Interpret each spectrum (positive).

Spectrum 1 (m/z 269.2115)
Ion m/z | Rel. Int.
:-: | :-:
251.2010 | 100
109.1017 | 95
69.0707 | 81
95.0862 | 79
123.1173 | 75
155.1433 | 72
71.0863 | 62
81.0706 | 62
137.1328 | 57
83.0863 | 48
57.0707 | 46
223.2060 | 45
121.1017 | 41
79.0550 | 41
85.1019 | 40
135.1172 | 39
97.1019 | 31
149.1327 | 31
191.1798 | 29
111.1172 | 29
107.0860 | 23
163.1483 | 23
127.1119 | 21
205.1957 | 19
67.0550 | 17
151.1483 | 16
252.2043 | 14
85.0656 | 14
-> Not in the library, but it fragments like FA 16:1 offset by +13.9793 = +O -H2. Formula C16H28O3, [M+H]+. Reads as CH2 oxidized to a carbonyl. The scaffold is a hypothesis. RT = 32.0 min.
Peak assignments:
- 57.0707 = C4H9+
- 67.0550 = C5H7+
- 69.0707 = C5H9+
- 71.0863 = C5H11+
- 79.0550 = C6H7+
- 81.0706 = C6H9+
- 83.0863 = C6H11+
- 85.0656 = C5H9O+
- 85.1019 = C6H13+
- 95.0862 = C7H11+
- 97.1019 = C7H13+
- 107.0860 = C8H11+
- 109.1017 = C8H13+
- 111.1172 = C8H15+
- 121.1017 = C9H13+
- 123.1173 = C9H15+
- 127.1119 = C8H15O+
- 135.1172 = C10H15+
- 137.1328 = C10H17+
- 149.1327 = C11H17+
- 151.1483 = C11H19+
- 163.1483 = C12H19+
- 251.2010 = C16H27O2+ (H2O lost)

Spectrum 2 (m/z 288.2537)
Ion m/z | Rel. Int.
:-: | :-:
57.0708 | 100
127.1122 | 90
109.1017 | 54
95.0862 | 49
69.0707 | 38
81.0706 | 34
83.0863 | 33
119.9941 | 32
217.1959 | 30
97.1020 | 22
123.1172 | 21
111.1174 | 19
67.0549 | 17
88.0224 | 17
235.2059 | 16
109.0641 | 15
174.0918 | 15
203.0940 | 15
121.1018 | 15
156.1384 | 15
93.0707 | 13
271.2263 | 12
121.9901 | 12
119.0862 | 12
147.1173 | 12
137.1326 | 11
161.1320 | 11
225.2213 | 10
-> Composition C16H34NO3+; not identified further. RT = 31.2 min.
Peak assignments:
- 57.0708 = C4H9+
- 67.0549 = C5H7+
- 69.0707 = C5H9+
- 81.0706 = C6H9+
- 83.0863 = C6H11+
- 93.0707 = C7H9+
- 95.0862 = C7H11+
- 97.1020 = C7H13+
- 109.1017 = C8H13+
- 111.1174 = C8H15+
- 119.0862 = C9H11+
- 121.1018 = C9H13+
- 123.1172 = C9H15+
- 127.1122 = C8H15O+
- 137.1326 = C10H17+
- 147.1173 = C11H15+
- 156.1384 = C9H18NO+
- 217.1959 = C16H25+ (H9NO3 lost)
- 235.2059 = C16H27O+ (2 H2O + NH3 lost)

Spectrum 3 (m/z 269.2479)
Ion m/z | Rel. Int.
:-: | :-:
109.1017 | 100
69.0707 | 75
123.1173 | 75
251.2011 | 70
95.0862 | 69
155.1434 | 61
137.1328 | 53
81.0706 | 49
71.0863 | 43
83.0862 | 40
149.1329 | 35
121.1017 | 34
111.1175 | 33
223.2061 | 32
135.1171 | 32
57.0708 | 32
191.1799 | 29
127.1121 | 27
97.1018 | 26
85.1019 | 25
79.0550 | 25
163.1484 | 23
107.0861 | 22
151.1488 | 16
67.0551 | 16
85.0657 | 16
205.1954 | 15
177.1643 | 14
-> Ion C17H33O2+, likely [M+H]+ of C17H32O2; structure open. RT = 32.0 min.
Peak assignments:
- 57.0708 = C4H9+
- 67.0551 = C5H7+
- 69.0707 = C5H9+
- 71.0863 = C5H11+
- 79.0550 = C6H7+
- 81.0706 = C6H9+
- 83.0862 = C6H11+
- 85.0657 = C5H9O+
- 85.1019 = C6H13+
- 95.0862 = C7H11+
- 97.1018 = C7H13+
- 107.0861 = C8H11+
- 109.1017 = C8H13+
- 111.1175 = C8H15+
- 121.1017 = C9H13+
- 123.1173 = C9H15+
- 127.1121 = C8H15O+
- 135.1171 = C10H15+
- 137.1328 = C10H17+
- 151.1488 = C11H19+
- 155.1434 = C10H19O+
- 191.1799 = C14H23+ (C3H10O2 lost)
- 205.1954 = C15H25+ (C2H8O2 lost)
- 223.2061 = C15H27O+ (C2H6O lost)
Chance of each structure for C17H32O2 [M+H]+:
- CC(O)CC1C(C)(O)CCC2C(C)(C)CCCC21C, p=16%
- none of these, p=84%

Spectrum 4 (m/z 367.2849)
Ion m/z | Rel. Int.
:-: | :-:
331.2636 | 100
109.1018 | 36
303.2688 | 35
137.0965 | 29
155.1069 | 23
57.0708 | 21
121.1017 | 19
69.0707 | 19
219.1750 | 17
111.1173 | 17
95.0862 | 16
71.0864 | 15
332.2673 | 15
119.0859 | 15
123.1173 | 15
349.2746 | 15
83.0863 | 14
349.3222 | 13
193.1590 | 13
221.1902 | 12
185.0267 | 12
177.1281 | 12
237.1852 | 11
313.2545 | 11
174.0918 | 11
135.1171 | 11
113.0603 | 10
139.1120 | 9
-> Composition C22H39O4+; not identified further. RT = 31.8 min.
Peak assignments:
- 57.0708 = C4H9+
- 69.0707 = C5H9+
- 71.0864 = C5H11+
- 83.0863 = C6H11+
- 95.0862 = C7H11+
- 109.1018 = C8H13+
- 111.1173 = C8H15+
- 113.0603 = C6H9O2+
- 119.0859 = C9H11+
- 121.1017 = C9H13+
- 123.1173 = C9H15+
- 135.1171 = C10H15+
- 137.0965 = C9H13O+
- 139.1120 = C9H15O+
- 155.1069 = C9H15O2+
- 177.1281 = C12H17O+
- 193.1590 = C13H21O+
- 219.1750 = C15H23O+
- 221.1902 = C15H25O+
- 237.1852 = C15H25O2+
- 303.2688 = C21H35O+ (CH2O2 + H2O lost)
- 313.2545 = C22H33O+ (3 H2O lost)
- 331.2636 = C22H35O2+ (2 H2O lost)
- 349.2746 = C22H37O3+ (H2O lost)

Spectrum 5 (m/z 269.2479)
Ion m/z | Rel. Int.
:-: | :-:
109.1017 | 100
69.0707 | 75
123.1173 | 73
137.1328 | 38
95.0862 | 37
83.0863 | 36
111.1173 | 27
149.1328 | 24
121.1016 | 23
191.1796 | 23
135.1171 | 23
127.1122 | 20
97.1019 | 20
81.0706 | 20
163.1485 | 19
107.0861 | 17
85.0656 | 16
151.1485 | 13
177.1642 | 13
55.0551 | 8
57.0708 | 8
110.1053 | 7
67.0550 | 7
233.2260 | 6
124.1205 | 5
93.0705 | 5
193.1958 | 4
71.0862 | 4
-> Composition C17H33O2+; not identified further. RT = 31.4 min.
Peak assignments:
- 55.0551 = C4H7+
- 57.0708 = C4H9+
- 67.0550 = C5H7+
- 69.0707 = C5H9+
- 71.0862 = C5H11+
- 81.0706 = C6H9+
- 83.0863 = C6H11+
- 85.0656 = C5H9O+
- 93.0705 = C7H9+
- 95.0862 = C7H11+
- 97.1019 = C7H13+
- 107.0861 = C8H11+
- 109.1017 = C8H13+
- 111.1173 = C8H15+
- 121.1016 = C9H13+
- 123.1173 = C9H15+
- 127.1122 = C8H15O+
- 135.1171 = C10H15+
- 137.1328 = C10H17+
- 151.1485 = C11H19+
- 191.1796 = C14H23+ (C3H10O2 lost)
- 193.1958 = C14H25+ (C3H8O2 lost)

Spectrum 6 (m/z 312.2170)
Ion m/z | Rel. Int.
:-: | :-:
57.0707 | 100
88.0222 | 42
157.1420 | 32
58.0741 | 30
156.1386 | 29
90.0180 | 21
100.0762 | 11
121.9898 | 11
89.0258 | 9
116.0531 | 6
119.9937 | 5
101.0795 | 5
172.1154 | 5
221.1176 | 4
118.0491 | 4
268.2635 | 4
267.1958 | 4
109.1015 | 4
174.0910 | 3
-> Composition C17H30NO4+; not identified further. RT = 31.3 min.
Peak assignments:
- 57.0707 = C4H9+
- 100.0762 = C5H10NO+
- 156.1386 = C9H18NO+

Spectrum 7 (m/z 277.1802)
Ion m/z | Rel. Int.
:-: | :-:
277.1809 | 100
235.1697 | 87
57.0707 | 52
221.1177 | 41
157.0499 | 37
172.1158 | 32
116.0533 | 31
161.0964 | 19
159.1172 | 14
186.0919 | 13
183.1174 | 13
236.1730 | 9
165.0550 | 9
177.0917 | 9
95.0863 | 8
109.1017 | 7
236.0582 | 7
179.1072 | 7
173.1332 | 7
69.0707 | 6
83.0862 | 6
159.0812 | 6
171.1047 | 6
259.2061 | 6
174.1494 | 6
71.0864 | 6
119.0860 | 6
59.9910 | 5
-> Composition C17H25O3+; not identified further. RT = 32.0 min.
Peak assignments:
- 57.0707 = C4H9+
- 69.0707 = C5H9+
- 71.0864 = C5H11+
- 83.0862 = C6H11+
- 95.0863 = C7H11+
- 109.1017 = C8H13+
- 119.0860 = C9H11+
- 159.0812 = C11H11O+
- 159.1172 = C12H15+
- 161.0964 = C11H13O+
- 165.0550 = C9H9O3+
- 173.1332 = C13H17+
- 177.0917 = C11H13O2+
- 179.1072 = C11H15O2+ (C6H10O lost)
- 183.1174 = C14H15+ (C3H10O3 lost)
- 221.1177 = C13H17O3+ (C4H8 lost)
- 235.1697 = C15H23O2+ (C2H2O lost)
- 277.1809 = C17H25O3+ precursor

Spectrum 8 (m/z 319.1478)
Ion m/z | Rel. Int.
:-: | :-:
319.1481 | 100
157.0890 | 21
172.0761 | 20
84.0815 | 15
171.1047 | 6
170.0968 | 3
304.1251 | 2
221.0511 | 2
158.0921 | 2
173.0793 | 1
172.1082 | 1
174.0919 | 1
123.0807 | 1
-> Composition C17H23N2O2S+; not identified further. Possibly formed in the source. RT = 32.0 min.
Peak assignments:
- 84.0815 = C5H10N+
- 157.0890 = C11H11N+•
- 172.0761 = C11H10NO+
- 221.0511 = C11H11NO2S+•
- 304.1251 = C16H20N2O2S+•
- 319.1481 = C17H23N2O2S+ precursor

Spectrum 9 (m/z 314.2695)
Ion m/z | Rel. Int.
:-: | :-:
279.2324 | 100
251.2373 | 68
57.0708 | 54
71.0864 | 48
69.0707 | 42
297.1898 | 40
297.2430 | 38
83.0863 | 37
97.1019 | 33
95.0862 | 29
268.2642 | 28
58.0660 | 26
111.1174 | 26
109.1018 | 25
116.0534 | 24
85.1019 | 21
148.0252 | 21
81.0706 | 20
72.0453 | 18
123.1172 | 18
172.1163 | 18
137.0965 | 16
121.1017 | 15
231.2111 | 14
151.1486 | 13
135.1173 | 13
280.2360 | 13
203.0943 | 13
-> Composition C18H36NO3+; not identified further. RT = 32.0 min.
Peak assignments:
- 57.0708 = C4H9+
- 69.0707 = C5H9+
- 71.0864 = C5H11+
- 81.0706 = C6H9+
- 83.0863 = C6H11+
- 85.1019 = C6H13+
- 95.0862 = C7H11+
- 97.1019 = C7H13+
- 109.1018 = C8H13+
- 111.1174 = C8H15+
- 121.1017 = C9H13+
- 123.1172 = C9H15+
- 135.1173 = C10H15+
- 137.0965 = C9H13O+
- 151.1486 = C11H19+
- 231.2111 = C17H27+ (CH9NO3 lost)
- 251.2373 = C17H31O+ (CH5NO2 lost)
- 268.2642 = C17H34NO+ (CH2O2 lost)
- 279.2324 = C18H31O2+ (H2O + NH3 lost)
- 297.2430 = C18H33O3+ (NH3 lost)

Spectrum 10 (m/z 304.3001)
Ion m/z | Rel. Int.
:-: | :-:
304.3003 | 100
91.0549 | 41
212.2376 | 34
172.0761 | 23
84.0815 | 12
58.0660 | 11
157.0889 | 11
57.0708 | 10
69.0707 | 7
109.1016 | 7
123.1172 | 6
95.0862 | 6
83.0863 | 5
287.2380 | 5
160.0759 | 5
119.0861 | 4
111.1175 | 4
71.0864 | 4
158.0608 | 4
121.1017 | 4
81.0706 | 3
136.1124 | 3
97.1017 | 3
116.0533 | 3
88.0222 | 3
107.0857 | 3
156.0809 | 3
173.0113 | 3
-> Benzododecinium, CCCCCCCCCCCC[N+](C)(C)Cc1ccccc1 or a close isomer (C21H38N, [M]+). RT = 31.8 min.
Peak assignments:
- 57.0708 = C4H9+
- 58.0660 = C3H8N+
- 69.0707 = C5H9+
- 71.0864 = C5H11+
- 81.0706 = C6H9+
- 83.0863 = C6H11+
- 84.0815 = C5H10N+
- 91.0549 = C7H7+
- 95.0862 = C7H11+
- 97.1017 = C7H13+
- 107.0857 = C8H11+
- 109.1016 = C8H13+
- 111.1175 = C8H15+
- 119.0861 = C9H11+
- 121.1017 = C9H13+
- 123.1172 = C9H15+
- 136.1124 = C9H14N+
- 212.2376 = C14H30N+ (C7H8 lost)
- 304.3003 = C21H38N+ precursor
Chance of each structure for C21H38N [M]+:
- Benzododecinium, CCCCCCCCCCCC[N+](C)(C)Cc1ccccc1, p=97%
- none of these, p=3%

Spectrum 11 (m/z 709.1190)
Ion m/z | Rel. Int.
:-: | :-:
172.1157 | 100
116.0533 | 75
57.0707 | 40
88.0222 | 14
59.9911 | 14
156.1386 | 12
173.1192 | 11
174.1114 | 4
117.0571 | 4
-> Ion C22H26FN8O16S+; neutral C22H25FN8O16S, RDBE 14; structure open. RT = 31.2 min.
Peak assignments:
- 57.0707 = C4H9+
- 59.9911 = CH2NS+
- 88.0222 = C3H6NS+
- 116.0533 = C5H10NS+
- 156.1386 = C9H18NO+
- 172.1157 = C9H18NS+

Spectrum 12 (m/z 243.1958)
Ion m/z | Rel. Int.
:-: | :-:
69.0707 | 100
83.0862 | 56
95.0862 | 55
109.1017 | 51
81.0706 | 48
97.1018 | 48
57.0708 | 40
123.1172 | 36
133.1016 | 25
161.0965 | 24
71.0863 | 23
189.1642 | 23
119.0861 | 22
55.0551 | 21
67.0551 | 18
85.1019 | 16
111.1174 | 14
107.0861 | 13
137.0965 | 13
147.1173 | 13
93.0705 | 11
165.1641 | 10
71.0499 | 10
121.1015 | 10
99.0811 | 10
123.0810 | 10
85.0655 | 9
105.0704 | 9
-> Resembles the [M+H-H2O]+ spectrum of 9,10-Dihydroxystearic acid (CCCCCCCCC(O)C(O)CCCCCCCC(=O)O, m/z 299.2581); the precursor differs by -C4H8. Ion formula C14H27O3+. The scaffold is a hypothesis. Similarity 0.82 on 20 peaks. RT = 31.3 min.
Peak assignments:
- 55.0551 = C4H7+
- 57.0708 = C4H9+
- 67.0551 = C5H7+
- 69.0707 = C5H9+
- 71.0863 = C5H11+
- 81.0706 = C6H9+
- 83.0862 = C6H11+
- 85.0655 = C5H9O+
- 85.1019 = C6H13+
- 95.0862 = C7H11+
- 97.1018 = C7H13+
- 99.0811 = C6H11O+
- 109.1017 = C8H13+
- 111.1174 = C8H15+
- 123.1172 = C9H15+
- 133.1016 = C10H13+
- 147.1173 = C11H15+ (C3H12O3 lost)
- 189.1642 = C14H21+ (3 H2O lost)

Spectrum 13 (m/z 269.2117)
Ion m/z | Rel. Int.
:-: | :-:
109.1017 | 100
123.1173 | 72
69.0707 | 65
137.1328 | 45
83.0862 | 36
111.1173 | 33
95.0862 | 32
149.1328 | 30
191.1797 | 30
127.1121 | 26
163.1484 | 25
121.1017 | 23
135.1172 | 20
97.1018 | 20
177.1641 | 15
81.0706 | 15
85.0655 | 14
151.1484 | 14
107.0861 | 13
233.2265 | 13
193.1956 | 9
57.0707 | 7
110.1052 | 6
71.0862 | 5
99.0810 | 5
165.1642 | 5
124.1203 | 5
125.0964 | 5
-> Composition C16H29O3+; not identified further. RT = 31.5 min.
Peak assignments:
- 57.0707 = C4H9+
- 69.0707 = C5H9+
- 71.0862 = C5H11+
- 81.0706 = C6H9+
- 83.0862 = C6H11+
- 85.0655 = C5H9O+
- 95.0862 = C7H11+
- 97.1018 = C7H13+
- 99.0810 = C6H11O+
- 107.0861 = C8H11+
- 109.1017 = C8H13+
- 111.1173 = C8H15+
- 121.1017 = C9H13+
- 123.1173 = C9H15+
- 125.0964 = C8H13O+
- 127.1121 = C8H15O+
- 135.1172 = C10H15+
- 137.1328 = C10H17+
- 149.1328 = C11H17+
- 151.1484 = C11H19+
- 163.1484 = C12H19+
- 165.1642 = C12H21+
- 177.1641 = C13H21+ (C3H8O3 lost)
- 191.1797 = C14H23+ (C2H6O3 lost)
- 193.1956 = C14H25+ (C2H4O3 lost)

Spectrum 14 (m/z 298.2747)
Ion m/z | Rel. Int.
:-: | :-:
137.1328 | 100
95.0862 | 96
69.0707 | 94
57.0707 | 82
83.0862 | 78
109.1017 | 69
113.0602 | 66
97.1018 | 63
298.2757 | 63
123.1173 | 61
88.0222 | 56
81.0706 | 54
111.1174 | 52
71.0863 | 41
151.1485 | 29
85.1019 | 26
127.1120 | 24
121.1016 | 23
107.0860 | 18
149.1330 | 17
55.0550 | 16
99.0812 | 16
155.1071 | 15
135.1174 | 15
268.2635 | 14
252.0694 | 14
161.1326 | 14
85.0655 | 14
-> Composition C18H36NO2+; not identified further. RT = 31.3 min.
Peak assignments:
- 55.0550 = C4H7+
- 57.0707 = C4H9+
- 69.0707 = C5H9+
- 71.0863 = C5H11+
- 81.0706 = C6H9+
- 83.0862 = C6H11+
- 85.0655 = C5H9O+
- 85.1019 = C6H13+
- 95.0862 = C7H11+
- 97.1018 = C7H13+
- 99.0812 = C6H11O+
- 107.0860 = C8H11+
- 109.1017 = C8H13+
- 111.1174 = C8H15+
- 113.0602 = C6H9O2+
- 121.1016 = C9H13+
- 123.1173 = C9H15+
- 127.1120 = C8H15O+
- 135.1174 = C10H15+
- 137.1328 = C10H17+
- 149.1330 = C11H17+
- 151.1485 = C11H19+
- 155.1071 = C9H15O2+
- 161.1326 = C12H17+
- 298.2757 = C18H36NO2+ precursor

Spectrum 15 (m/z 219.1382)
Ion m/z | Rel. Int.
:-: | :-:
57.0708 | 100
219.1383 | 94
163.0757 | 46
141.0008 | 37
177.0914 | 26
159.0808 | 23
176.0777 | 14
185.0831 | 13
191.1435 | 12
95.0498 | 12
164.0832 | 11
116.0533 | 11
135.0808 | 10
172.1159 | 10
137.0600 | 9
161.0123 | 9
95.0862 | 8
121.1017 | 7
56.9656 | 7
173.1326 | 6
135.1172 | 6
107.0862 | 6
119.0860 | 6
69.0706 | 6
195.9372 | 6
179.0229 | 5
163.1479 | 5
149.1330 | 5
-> Composition C14H19O2+; not identified further. RT = 31.3 min.
Peak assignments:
- 57.0708 = C4H9+
- 69.0706 = C5H9+
- 95.0498 = C6H7O+
- 95.0862 = C7H11+
- 107.0862 = C8H11+
- 119.0860 = C9H11+
- 121.1017 = C9H13+ (C5H6O2 lost)
- 135.0808 = C9H11O+ (C5H8O lost)
- 135.1172 = C10H15+ (C4H4O2 lost)
- 137.0600 = C8H9O2+ (C6H10 lost)
- 149.1330 = C11H17+ (C3H2O2 lost)
- 159.0808 = C11H11O+ (C3H8O lost)
- 163.0757 = C10H11O2+ (C4H8 lost)
- 164.0832 = C10H12O2+•
- 173.1326 = C13H17+ (CH2O2 lost)
- 177.0914 = C11H13O2+ (C3H6 lost)
- 191.1435 = C13H19O+ (CO lost)
- 219.1383 = C14H19O2+ precursor

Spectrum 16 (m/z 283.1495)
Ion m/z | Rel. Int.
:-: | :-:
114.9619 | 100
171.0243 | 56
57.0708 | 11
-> Ion C12H28O3PS+, likely [M+H]+ of C12H27O3PS; structure open. RT = 32.0 min.
Peak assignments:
- 57.0708 = C4H9+
- 114.9619 = H4O3PS+
- 171.0243 = C4H12O3PS+
Chance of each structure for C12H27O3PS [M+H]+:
- CCCCOP(=S)(OCCCC)OCCCC, p=12%
- 1-[butoxy(butylsulfanyl)phosphoryl]oxybutane, CCCCOP(=O)(OCCCC)SCCCC, p=10%
- CC(C)COP(=O)(OCC(C)C)SCC(C)C, p=5%
- none of these, p=73%

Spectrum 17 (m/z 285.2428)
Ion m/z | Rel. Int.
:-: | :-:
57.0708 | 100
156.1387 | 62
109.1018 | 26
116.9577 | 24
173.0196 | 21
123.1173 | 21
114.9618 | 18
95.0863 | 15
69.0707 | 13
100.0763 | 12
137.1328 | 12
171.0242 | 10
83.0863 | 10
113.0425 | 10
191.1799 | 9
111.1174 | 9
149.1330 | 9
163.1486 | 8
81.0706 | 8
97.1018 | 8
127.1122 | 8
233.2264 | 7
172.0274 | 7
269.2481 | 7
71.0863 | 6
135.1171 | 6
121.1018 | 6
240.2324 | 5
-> Composition C17H33O3+; not identified further. RT = 31.7 min.
Peak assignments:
- 57.0708 = C4H9+
- 69.0707 = C5H9+
- 71.0863 = C5H11+
- 81.0706 = C6H9+
- 83.0863 = C6H11+
- 95.0863 = C7H11+
- 97.1018 = C7H13+
- 109.1018 = C8H13+
- 111.1174 = C8H15+
- 121.1018 = C9H13+
- 123.1173 = C9H15+
- 127.1122 = C8H15O+
- 135.1171 = C10H15+
- 137.1328 = C10H17+
- 149.1330 = C11H17+
- 191.1799 = C14H23+ (C3H10O3 lost)

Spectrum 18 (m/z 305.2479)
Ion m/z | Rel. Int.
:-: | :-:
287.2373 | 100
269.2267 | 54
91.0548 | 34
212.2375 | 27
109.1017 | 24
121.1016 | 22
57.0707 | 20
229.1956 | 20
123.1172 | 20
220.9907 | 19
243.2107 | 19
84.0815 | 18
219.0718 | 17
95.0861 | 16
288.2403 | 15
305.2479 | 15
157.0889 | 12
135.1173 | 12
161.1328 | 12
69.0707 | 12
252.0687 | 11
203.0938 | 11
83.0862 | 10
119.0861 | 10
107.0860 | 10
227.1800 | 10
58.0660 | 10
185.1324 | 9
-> Formula only (level 4): ion C20H33O2+; adduct uncertain. RT = 31.9 min.
Peak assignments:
- 57.0707 = C4H9+
- 69.0707 = C5H9+
- 83.0862 = C6H11+
- 91.0548 = C7H7+
- 95.0861 = C7H11+
- 107.0860 = C8H11+
- 109.1017 = C8H13+
- 119.0861 = C9H11+
- 121.1016 = C9H13+
- 123.1172 = C9H15+
- 135.1173 = C10H15+
- 161.1328 = C12H17+
- 227.1800 = C17H23+ (C3H10O2 lost)
- 229.1956 = C17H25+ (C3H8O2 lost)
- 269.2267 = C20H29+ (2 H2O lost)
- 287.2373 = C20H31O+ (H2O lost)
- 305.2479 = C20H33O2+ precursor

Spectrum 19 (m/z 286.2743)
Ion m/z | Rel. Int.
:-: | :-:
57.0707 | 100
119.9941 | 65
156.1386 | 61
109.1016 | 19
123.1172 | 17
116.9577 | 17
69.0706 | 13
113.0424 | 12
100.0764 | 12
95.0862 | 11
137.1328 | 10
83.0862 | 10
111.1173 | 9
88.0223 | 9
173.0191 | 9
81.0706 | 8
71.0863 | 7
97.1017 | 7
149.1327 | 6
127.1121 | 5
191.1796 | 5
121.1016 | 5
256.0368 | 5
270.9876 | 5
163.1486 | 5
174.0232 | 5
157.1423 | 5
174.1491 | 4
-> Composition C17H36NO2+; not identified further. RT = 31.9 min.
Peak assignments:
- 57.0707 = C4H9+
- 69.0706 = C5H9+
- 71.0863 = C5H11+
- 81.0706 = C6H9+
- 83.0862 = C6H11+
- 95.0862 = C7H11+
- 97.1017 = C7H13+
- 109.1016 = C8H13+
- 111.1173 = C8H15+
- 121.1016 = C9H13+
- 123.1172 = C9H15+
- 127.1121 = C8H15O+
- 137.1328 = C10H17+
- 149.1327 = C11H17+
- 156.1386 = C9H18NO+
- 174.1491 = C9H20NO2+
- 191.1796 = C14H23+ (C3H13NO2 lost)

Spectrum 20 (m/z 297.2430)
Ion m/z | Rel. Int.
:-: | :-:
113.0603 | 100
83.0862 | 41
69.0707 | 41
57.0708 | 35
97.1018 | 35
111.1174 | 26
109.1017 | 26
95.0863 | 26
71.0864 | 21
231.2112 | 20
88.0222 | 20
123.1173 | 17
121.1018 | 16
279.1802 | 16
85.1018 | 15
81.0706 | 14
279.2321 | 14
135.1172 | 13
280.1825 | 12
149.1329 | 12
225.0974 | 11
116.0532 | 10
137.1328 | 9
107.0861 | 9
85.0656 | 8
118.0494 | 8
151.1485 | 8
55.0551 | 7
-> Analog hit: FA 18:1 | [M+H-H2O]+ | delta +31.9898 | +O2. That gives C18H33O3+. Treat the relationship as a lead only. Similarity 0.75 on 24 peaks. RT = 31.3 min.
Peak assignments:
- 55.0551 = C4H7+
- 57.0708 = C4H9+
- 69.0707 = C5H9+
- 71.0864 = C5H11+
- 81.0706 = C6H9+
- 83.0862 = C6H11+
- 85.0656 = C5H9O+
- 85.1018 = C6H13+
- 95.0863 = C7H11+
- 97.1018 = C7H13+
- 107.0861 = C8H11+
- 109.1017 = C8H13+
- 111.1174 = C8H15+
- 113.0603 = C6H9O2+
- 121.1018 = C9H13+
- 123.1173 = C9H15+
- 135.1172 = C10H15+
- 137.1328 = C10H17+
- 149.1329 = C11H17+
- 151.1485 = C11H19+
- 279.2321 = C18H31O2+ (H2O lost)

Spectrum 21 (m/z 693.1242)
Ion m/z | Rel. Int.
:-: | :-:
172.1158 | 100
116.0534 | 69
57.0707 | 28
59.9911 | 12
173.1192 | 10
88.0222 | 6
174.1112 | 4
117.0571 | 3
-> Formula C22H25FN8O15S ([M+H]+), rings plus double bonds: 14. No structure assigned. RT = 31.2 min.
Peak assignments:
- 57.0707 = C4H9+
- 59.9911 = CH2NS+
- 88.0222 = C3H6NS+
- 116.0534 = C5H10NS+
- 172.1158 = C9H18NS+

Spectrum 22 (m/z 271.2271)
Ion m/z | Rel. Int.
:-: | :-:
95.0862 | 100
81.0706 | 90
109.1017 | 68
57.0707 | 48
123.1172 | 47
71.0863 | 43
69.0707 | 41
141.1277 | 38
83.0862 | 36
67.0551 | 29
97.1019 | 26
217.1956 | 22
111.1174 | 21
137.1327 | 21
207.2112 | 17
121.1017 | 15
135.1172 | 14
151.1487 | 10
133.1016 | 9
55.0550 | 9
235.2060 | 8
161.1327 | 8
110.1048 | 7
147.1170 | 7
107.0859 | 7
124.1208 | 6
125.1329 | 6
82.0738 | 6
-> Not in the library, but it fragments like 8-hydroxy-8-(3-octyloxiran-2-yl)octanoic acid (CCCCCCCCC1OC1C(O)CCCCCCC(=O)O) offset by -44.0262 = -C2H4O. So [M+H]+ of C16H30O3. Treat the relationship as a lead only. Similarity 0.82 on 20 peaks. RT = 32.0 min.
Peak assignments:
- 55.0550 = C4H7+
- 57.0707 = C4H9+
- 67.0551 = C5H7+
- 69.0707 = C5H9+
- 71.0863 = C5H11+
- 81.0706 = C6H9+
- 83.0862 = C6H11+
- 95.0862 = C7H11+
- 97.1019 = C7H13+
- 107.0859 = C8H11+
- 109.1017 = C8H13+
- 111.1174 = C8H15+
- 121.1017 = C9H13+
- 123.1172 = C9H15+
- 133.1016 = C10H13+
- 135.1172 = C10H15+
- 137.1327 = C10H17+
- 141.1277 = C9H17O+
- 217.1956 = C16H25+ (3 H2O lost)
- 235.2060 = C16H27O+ (2 H2O lost)

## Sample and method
Source given for the study: environmental samples
Material: fracking fluid
Method: amino acid targeted analysis
Title: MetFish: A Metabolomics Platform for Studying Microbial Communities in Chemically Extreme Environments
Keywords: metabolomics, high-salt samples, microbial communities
